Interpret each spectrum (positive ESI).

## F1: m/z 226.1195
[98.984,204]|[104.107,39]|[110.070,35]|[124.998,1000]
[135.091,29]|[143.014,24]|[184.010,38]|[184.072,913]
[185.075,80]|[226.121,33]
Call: Composition C8H21NO4P+; not identified further. tR 17 s.
Assigned peaks: 98.984 H4O4P+ loss of C8H17N; 124.998 C2H6O4P+ loss of C6H15N; 184.072 C5H15NO4P+ loss of C3H6; 226.121 C8H21NO4P+ precursor

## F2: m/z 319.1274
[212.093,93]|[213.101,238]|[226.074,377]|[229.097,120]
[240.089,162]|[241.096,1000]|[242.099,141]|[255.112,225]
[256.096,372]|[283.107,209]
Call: Likely formula C16H18N2O5 ([M+H]+, ion C16H19N2O5+). tR 199 s.
Assigned peaks: 212.093 C10H14NO4+ loss of C6H5NO; 213.101 C13H13N2O+ loss of C3H6O4; 229.097 C13H13N2O2+ loss of C3H6O3; 241.096 C14H13N2O2+ loss of C2H6O3; 255.112 C15H15N2O2+ loss of CH2O2 + H2O; 256.096 C15H14NO3+ loss of CH5NO2; 283.107 C16H15N2O3+ loss of 2 H2O
Candidates for C16H18N2O5 [M+H]+, with the chance of each: C=CC1=C(C)C(O)(C=C2NC(=O)C(CCC(=O)O)=C2C)NC1=O 0.10; C=CC1=C(C)C(=O)NC1(O)C=C1NC(=O)C(CCC(=O)O)=C1C 0.08; C=CC1=C(C)C(=O)NC1=CC1(O)NC(=O)C(CCC(=O)O)=C1C 0.05; none of these 0.77

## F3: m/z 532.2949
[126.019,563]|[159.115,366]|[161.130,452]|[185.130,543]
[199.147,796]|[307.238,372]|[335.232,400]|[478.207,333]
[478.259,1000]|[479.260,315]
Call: Likely formula C26H45NO8S ([M+H]+, ion C26H46NO8S+). tR 214 s.
Assigned peaks: 126.019 C5H4NO3+; 159.115 C12H15+; 185.130 C14H17+; 199.147 C15H19+
Candidates for C26H45NO8S [M+H]+, with the chance of each: CC(CC(O)C(=O)NCCS(=O)(=O)O)C1CC(O)C2C3C(O)CC4CC(O)CCC4(C)C3CCC12C 0.12; CC(CC(O)C(=O)NCCS(=O)(=O)O)C1CCC2C3C(O)C(O)C4CC(O)CCC4(C)C3CCC12C (in silico) 0.04; none of these 0.84

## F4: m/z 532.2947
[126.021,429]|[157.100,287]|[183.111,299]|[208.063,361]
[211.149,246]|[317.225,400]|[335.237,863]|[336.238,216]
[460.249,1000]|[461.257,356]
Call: Likely formula C26H45NO8S ([M+H]+, ion C26H46NO8S+). tR 222 s.
Assigned peaks: 126.021 C2H8NO3S+; 157.100 C12H13+; 208.063 C7H14NO4S+; 211.149 C16H19+; 317.225 C24H29+; 460.249 C26H38NO4S+ loss of H8O4; 461.257 C23H41O7S+ loss of C3H5NO
Candidates for C26H45NO8S [M+H]+, with the chance of each: CC(CCC(=O)NCCS(=O)(=O)O)C1CCC2(O)C3C(O)CC4CC(O)CC(O)C4(C)C3CCC12C 0.04; CC(CCC(=O)NCCS(=O)(=O)O)C1CCC2C3C(O)C(O)C4CC(O)CCC4(C)C3CC(O)C12C (in silico) 0.03; CC(CCC(=O)NCCS(=O)(=O)O)C1CCC2C3C(O)CC4CC(O)CC(O)C4(C)C3CC(O)C12C (in silico) 0.03; none of these 0.90

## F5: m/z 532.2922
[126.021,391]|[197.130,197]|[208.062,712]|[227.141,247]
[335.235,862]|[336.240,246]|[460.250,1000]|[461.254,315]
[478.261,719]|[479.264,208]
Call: Level 3: related to the [M+H]+ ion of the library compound, CC(CCC(=O)NCCS(=O)(=O)O)C1CCC2C3C(O)CC4CC(=O)CCC4(C)C3CC(O)C12C, with +H2O (+18.0106 Da). Ion formula C26H46NO8S+. Suggests water added: a hydrated form, or a less dehydrated ion of the same compound. The scaffold is a hypothesis. tR 238 s.
Assigned peaks: 126.021 C2H8NO3S+; 227.141 C16H19O+; 335.235 C24H31O+ loss of C2H15NO7S; 460.250 C26H38NO4S+ loss of H8O4; 478.261 C26H40NO5S+ loss of 3 H2O

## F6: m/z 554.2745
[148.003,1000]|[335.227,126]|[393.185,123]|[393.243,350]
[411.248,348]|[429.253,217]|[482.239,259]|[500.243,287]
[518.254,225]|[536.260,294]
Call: Composition C26H45NNaO8S+; not identified further. Likely class: Steroids and steroid derivatives. tR 238 s.
Assigned peaks: 429.253 C19H41O8S+ loss of C7H4NNa; 536.260 C26H43NNaO7S+ loss of H2O

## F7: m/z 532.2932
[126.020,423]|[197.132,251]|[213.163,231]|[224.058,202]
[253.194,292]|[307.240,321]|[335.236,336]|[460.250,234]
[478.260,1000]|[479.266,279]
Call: Level 3: related to the [M+H]+ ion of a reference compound, CC(CCC(O)C(C)C(=O)NCCS(=O)(=O)O)C1CCC2C3C(O)CC4CC(O)CCC4(C)C3CC(O)C12C, with -C3H6 (-42.0470 Da). Likely C26H45NO8S, observed as [M+H]+. The link is tentative. tR 240 s.
Assigned peaks: 126.020 C2H8NO3S+; 197.132 C15H17+; 213.163 C16H21+; 253.194 C19H25+; 307.240 C23H31+; 335.236 C24H31O+ loss of C2H15NO7S; 460.250 C26H38NO4S+ loss of H8O4; 478.260 C26H40NO5S+ loss of 3 H2O

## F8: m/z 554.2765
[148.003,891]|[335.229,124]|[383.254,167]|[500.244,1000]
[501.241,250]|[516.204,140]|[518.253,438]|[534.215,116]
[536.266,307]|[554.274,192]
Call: Composition C26H45NNaO8S+; not identified further. tR 243 s.
Assigned peaks: 536.266 C26H43NNaO7S+ loss of H2O; 554.274 C26H45NNaO8S+ precursor

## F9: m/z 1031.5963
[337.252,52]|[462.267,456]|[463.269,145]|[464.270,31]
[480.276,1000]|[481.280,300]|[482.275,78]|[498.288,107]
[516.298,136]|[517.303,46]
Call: Composition C52H91N2O14S2+; not identified further. tR 264 s.

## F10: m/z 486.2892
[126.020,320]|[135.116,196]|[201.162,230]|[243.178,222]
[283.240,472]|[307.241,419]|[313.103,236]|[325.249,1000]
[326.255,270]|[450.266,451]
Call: C25H43NO6S, [M+H]+: OS(=O)(=O)CCNC(=O)CC(C)C1CCC2C3C(O)CC4CC(O)CCC4(C)C3CCC12C or an isomer (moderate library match). tR 271 s.
Assigned peaks: 135.116 C10H15+; 201.162 C15H21+; 243.178 C14H27OS+; 283.240 C21H31+; 307.241 C23H31+ loss of C2H13NO6S; 325.249 C23H33O+ loss of C2H11NO5S; 450.266 C25H40NO4S+ loss of 2 H2O

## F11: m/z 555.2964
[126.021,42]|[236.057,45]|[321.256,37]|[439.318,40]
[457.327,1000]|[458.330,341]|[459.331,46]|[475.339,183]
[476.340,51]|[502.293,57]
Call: Likely formula C27H48O8S ([M+Na]+, ion C27H48NaO8S+). Likely class: Steroids and steroid derivatives. tR 298 s.
Assigned peaks: 439.318 C24H48NaO3S+ loss of C3O5; 457.327 C27H46NaO4+ loss of H2O4S; 475.339 C27H48NaO5+ loss of SO3
Candidates for C27H48O8S [M+Na]+, with the chance of each: CC(CO)C(CCC(C)C1CCC2C3C(O)CC4CC(O)CCC4(C)C3CC(O)C12C)OS(=O)(=O)O (in silico) 0.07; CC(CCCC(CO)CO)C1CCC2C3C(O)CC4CC(OS(=O)(=O)O)CCC4(C)C3CC(O)C12C 0.03; none of these 0.90

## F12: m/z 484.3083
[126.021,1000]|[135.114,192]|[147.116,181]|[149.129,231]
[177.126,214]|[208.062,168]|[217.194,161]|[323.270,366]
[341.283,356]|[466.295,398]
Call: Neutral formula C26H45NO5S ([M+H]+); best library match Taurolithocholic acid, SMILES CC(CCC(=O)NCCS(=O)(=O)O)C1CCC2C3CCC4CC(O)CCC4(C)C3CCC12C. The isomer CC(CCC(=O)NCCS(=O)(=O)O)C1CCC2C3CCC4CCCCC4(C)C3CC(O)C12C fits about as well. tR 321 s.
Assigned peaks: 126.021 C2H8NO3S+; 147.116 C11H15+; 177.126 C12H17O+; 208.062 C7H14NO4S+; 217.194 C16H25+; 323.270 C24H35+ loss of C2H11NO5S; 341.283 C24H37O+ loss of C2H9NO4S; 466.295 C26H44NO4S+ loss of H2O

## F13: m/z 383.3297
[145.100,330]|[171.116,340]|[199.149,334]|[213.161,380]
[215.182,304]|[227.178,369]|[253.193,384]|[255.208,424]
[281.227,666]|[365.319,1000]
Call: Composition C27H43O+; not identified further. tR 329 s.
Assigned peaks: 145.100 C11H13+; 171.116 C13H15+; 199.149 C15H19+ loss of C12H24O; 227.178 C17H23+ loss of C10H20O; 253.193 C19H25+ loss of C8H18O; 255.208 C19H27+ loss of C8H16O; 281.227 C21H29+ loss of C6H14O; 365.319 C27H41+ loss of H2O

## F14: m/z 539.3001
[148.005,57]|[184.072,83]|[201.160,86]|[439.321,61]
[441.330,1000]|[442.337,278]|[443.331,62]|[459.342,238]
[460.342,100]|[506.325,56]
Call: Likely formula C27H48O7S ([M+Na]+, ion C27H48NaO7S+). tR 329 s.
Assigned peaks: 441.330 C27H46NaO3+ loss of H2O4S; 459.342 C27H48NaO4+ loss of SO3
Candidates for C27H48O7S [M+Na]+, with the chance of each: CC(CO)CCCC(C)C1CCC2C3C(O)CC4C(O)C(OS(=O)(=O)O)CCC4(C)C3CCC12C 0.07; CC(C)C(CCC(C)C1CC(O)C2C3CC(O)C4CC(O)CCC4(C)C3CCC12C)OS(=O)(=O)O 0.07; none of these 0.86

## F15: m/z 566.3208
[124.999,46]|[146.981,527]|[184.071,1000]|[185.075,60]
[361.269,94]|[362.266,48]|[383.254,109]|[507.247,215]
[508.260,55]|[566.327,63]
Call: Composition C28H50NNaO7P+; not identified further. tR 343 s.
Assigned peaks: 146.981 C2H5NaO4P+; 361.269 C21H38NaO3+; 507.247 C25H41NaO7P+ loss of C3H9N; 566.327 C28H50NNaO7P+ precursor

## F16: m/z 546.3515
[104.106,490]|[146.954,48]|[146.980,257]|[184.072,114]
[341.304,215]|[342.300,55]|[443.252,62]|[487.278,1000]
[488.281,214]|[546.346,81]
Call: [M+Na]+ of LPC 18:0, C26H54NO7P; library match, given at the level the spectrum supports. tR 386 s.
Assigned peaks: 104.106 C5H14NO+; 146.980 C2H5NaO4P+; 341.304 C21H41O3+; 443.252 C21H41NaO6P+ loss of C5H13NO; 487.278 C23H45NaO7P+ loss of C3H9N; 546.346 C26H54NNaO7P+ precursor

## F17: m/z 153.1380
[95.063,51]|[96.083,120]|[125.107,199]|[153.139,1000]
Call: Composition C9H17N2+; not identified further. tR 600 s.
Assigned peaks: 125.107 C7H13N2+ loss of C2H4; 153.139 C9H17N2+ precursor

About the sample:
Source given for the study: animalia
Acquired on: maXis
Preparation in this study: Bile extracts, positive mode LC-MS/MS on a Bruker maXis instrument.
Material: bile
Method: positive mode LC-MS/MS, maXis
Study: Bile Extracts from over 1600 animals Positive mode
Tags: Bile Acids, Animals, Bile Salts
